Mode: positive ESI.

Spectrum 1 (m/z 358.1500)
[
161.0968 [18.5] [C11H13O+ (C5H11NO7 lost)]
189.0909 [32.1] [C12H13O2+ (C4H11NO6 lost)]
203.1074 [18.1] [C13H15O2+ (C3H9NO6 lost)]
217.0865 [23.6] [C13H13O3+ (C3H11NO5 lost)]
231.1024 [20.1] [C14H15O3+ (C2H9NO5 lost)]
235.0972 [19.4] [C13H15O4+ (C3H9NO4 lost)]
245.0818 [19.3] [C14H13O4+ (C2H11NO4 lost)]
249.1129 [17.5] [C14H17O4+ (C2H7NO4 lost)]
259.0974 [25.3] [C15H15O4+ (CH9NO4 lost)]
263.0925 [21.3] [C14H15O5+ (C2H9NO3 lost)]
277.0720 [24.7] [C14H13O6+ (C2H11NO2 lost)]
277.1080 [45.8] [C15H17O5+ (CH7NO3 lost)]
287.0929 [17.4] [C16H15O5+ (H9NO3 lost)]
295.1187 [36.7] [C15H19O6+ (CH5NO2 lost)]
305.1027 [60.3] [C16H17O6+ (2 H2O + NH3 lost)]
305.1395 [20.1]
312.1802 [31.7]
323.0757 [34.3]
323.1133 [100.0] [C16H19O7+ (H2O + NH3 lost)]
323.1503 [34.9]
341.0861 [22.0]
341.1243 [46.5] [C16H21O8+ (NH3 lost)]
]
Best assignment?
Ion C16H24NO8+, likely [M+NH4]+ of C16H20O8; structure open. (p = 0.92). Retention 178 s.

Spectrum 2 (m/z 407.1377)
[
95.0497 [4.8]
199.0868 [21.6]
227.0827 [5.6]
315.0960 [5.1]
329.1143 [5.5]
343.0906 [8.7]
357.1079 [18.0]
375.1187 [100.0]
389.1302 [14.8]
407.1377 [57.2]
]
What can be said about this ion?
Unassigned. Retention 184 s.

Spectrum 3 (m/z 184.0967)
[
110.0605 [45.2] [C6H8NO+ (C3H6O2 lost)]
124.0760 [100.0] [C7H10NO+ (C2H4O2 lost)]
152.0708 [81.2] [C8H10NO2+ (CH4O lost)]
184.0970 [49.0] [precursor]
]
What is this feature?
Ion formula C9H14NO3+; adduct and structure open. (p = 1.00). Retention 180 s.

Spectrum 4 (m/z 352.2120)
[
91.0548 [8.6] [C7H7+]
132.0657 [13.1] [C5H10NO3+]
316.1908 [6.0] [C19H26NO3+ (2 H2O lost)]
334.2015 [100.0] [C19H28NO4+ (H2O lost)]
352.2125 [29.4] [precursor]
]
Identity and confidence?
Ion C19H30NO5+, likely [M+H]+ of C19H29NO5; structure open. (p = 0.96). Retention 180 s.

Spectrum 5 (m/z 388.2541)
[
87.0448 [4.6] [C4H7O2+]
89.0604 [100.0] [C4H9O2+ (*CCOCCO)]
133.0862 [69.0] [C6H13O3+ (*CCOCCOCCO)]
177.1124 [19.0] [C8H17O4+ (*CCOCCOCCOCCO)]
371.2281 [24.0] [C16H35O9+ (NH3 lost)]
]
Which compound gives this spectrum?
C16H34O9, seen as [M+NH4]+; assigned to Octaethylene glycol, OCCOCCOCCOCCOCCOCCOCCOCCO. Likely class: Organooxygen compounds. (p = 0.91). Retention 177 s.
Ranked candidates for C16H34O9 [M+NH4]+: Octaethylene glycol, OCCOCCOCCOCCOCCOCCOCCOCCO (91%) | none of these (9%)

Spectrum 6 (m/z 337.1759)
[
219.1132 [1.8] [C12H15N2O2+ (C5H10O3 lost)]
221.1286 [11.9] [C12H17N2O2+ (C5H8O3 lost)]
231.1134 [1.0] [C13H15N2O2+ (C4H10O3 lost)]
233.1283 [1.0] [C13H17N2O2+ (C4H8O3 lost)]
235.1082 [1.1] [C12H15N2O3+ (C5H10O2 lost)]
251.1391 [15.6] [C13H19N2O3+ (C4H6O2 lost)]
261.1238 [2.5] [C14H17N2O3+ (C3H8O2 lost)]
262.1313 [6.1] [C14H18N2O3+•]
263.1392 [6.7] [C14H19N2O3+ (C3H6O2 lost)]
273.1238 [2.0] [C15H17N2O3+ (C2H8O2 lost)]
305.1497 [21.7] [C16H21N2O4+ (CH4O lost)]
337.1760 [100.0] [precursor]
]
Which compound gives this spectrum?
Ion formula C17H25N2O5+; adduct and structure open. (p = 0.96). Retention 169 s.

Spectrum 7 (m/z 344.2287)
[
89.0603 [100.0] [C4H9O2+ (*CCOCCO)]
133.0861 [71.0] [C6H13O3+ (*CCOCCOCCO)]
177.1123 [15.5] [C8H17O4+ (*CCOCCOCCOCCO)]
228.1232 [7.8] [C11H18NO4+ (C3H16O4 lost)]
327.2015 [31.7] [C14H31O8+ (NH3 lost)]
]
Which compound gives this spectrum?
C14H30O8, seen as [M+NH4]+; assigned to heptaethylene glycol, OCCOCCOCCOCCOCCOCCOCCO. Likely class: Organooxygen compounds. (p = 0.95). Retention 170 s.
Ranked candidates for C14H30O8 [M+NH4]+: heptaethylene glycol, OCCOCCOCCOCCOCCOCCOCCO (95%) | none of these (5%)

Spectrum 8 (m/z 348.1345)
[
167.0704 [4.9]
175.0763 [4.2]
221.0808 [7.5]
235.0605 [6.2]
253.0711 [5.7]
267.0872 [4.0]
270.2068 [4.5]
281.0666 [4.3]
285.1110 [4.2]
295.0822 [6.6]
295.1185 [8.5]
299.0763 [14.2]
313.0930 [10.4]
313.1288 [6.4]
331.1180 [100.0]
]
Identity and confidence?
Unassigned. Retention 174 s.

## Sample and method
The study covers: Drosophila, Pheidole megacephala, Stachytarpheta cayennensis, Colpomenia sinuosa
Mass spectrometer: Q Exactive
Preparation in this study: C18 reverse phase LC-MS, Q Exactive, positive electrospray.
Extract: methanol (100%)
Method: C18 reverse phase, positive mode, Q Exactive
Latitude and longitude as deposited: 21.64 N, 158.06 W
Material: seawater dissolved organic matter
Title: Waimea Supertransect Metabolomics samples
